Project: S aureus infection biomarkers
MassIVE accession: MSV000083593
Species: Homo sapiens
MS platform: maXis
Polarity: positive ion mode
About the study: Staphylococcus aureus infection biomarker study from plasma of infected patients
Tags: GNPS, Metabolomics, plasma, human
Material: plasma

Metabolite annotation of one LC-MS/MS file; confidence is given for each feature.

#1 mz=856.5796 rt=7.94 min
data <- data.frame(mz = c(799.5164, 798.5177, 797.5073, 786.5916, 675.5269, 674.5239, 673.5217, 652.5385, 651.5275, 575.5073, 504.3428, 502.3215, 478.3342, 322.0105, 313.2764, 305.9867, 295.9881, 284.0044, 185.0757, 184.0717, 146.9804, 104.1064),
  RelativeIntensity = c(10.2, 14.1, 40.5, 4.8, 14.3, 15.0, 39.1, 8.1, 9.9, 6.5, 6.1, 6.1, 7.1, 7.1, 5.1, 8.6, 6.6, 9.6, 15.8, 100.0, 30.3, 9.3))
The ion is C48H84NNaO8P+. Another ion of the same compound would help confirm this.
Annotated peaks: 104.1064 C5H14NO+; 502.3215 C24H50NNaO6P+; 797.5073 C45H75NaO8P+ (loss of C3H9N); 799.5164 C45H77NaO8P+ (loss of C3H7N)

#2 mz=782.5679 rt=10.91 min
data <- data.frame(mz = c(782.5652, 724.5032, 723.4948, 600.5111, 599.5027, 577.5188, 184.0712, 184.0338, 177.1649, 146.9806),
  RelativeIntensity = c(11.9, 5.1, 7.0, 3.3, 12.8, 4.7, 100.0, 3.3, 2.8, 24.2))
The ion is C42H82NNaO8P+.
Annotated peaks: 723.4948 C39H73NaO8P+ (loss of C3H9N); 782.5652 C42H82NNaO8P+ precursor

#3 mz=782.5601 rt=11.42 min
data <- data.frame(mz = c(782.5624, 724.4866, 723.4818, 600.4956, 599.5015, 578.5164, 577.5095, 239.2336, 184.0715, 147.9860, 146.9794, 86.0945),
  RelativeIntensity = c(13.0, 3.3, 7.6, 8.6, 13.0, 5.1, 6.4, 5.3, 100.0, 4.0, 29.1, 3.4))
The ion is C42H82NNaO8P+. Class: Glycerophospholipids.
Annotated peaks: 600.4956 C36H67NNaO4+; 782.5624 C42H82NNaO8P+ precursor

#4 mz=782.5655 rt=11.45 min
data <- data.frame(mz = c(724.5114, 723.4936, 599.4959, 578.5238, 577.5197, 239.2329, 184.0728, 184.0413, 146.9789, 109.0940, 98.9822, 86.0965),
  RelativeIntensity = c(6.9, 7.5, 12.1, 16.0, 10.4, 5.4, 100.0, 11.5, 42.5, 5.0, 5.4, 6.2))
The ion is C42H82NNaO8P+.
Annotated peaks: 86.0965 C5H12N+; 723.4936 C39H73NaO8P+ (loss of C3H9N)

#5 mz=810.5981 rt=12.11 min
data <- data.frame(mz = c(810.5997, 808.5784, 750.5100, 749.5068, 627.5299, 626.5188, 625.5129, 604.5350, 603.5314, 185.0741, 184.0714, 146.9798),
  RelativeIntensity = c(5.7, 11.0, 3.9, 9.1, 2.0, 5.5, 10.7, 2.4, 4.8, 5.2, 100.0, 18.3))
C46H85NO8P+; most likely C46H84NO8P as [M+H]+. No structure assigned.
Annotated peaks: 603.5314 C39H71O4+; 810.5997 C46H85NO8P+ precursor

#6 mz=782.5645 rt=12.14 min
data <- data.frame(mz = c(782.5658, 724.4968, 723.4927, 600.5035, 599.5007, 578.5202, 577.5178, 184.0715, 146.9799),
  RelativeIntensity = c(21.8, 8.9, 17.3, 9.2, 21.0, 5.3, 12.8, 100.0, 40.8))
The ion is C42H82NNaO8P+.
Annotated peaks: 723.4927 C39H73NaO8P+ (loss of C3H9N); 782.5658 C42H82NNaO8P+ precursor
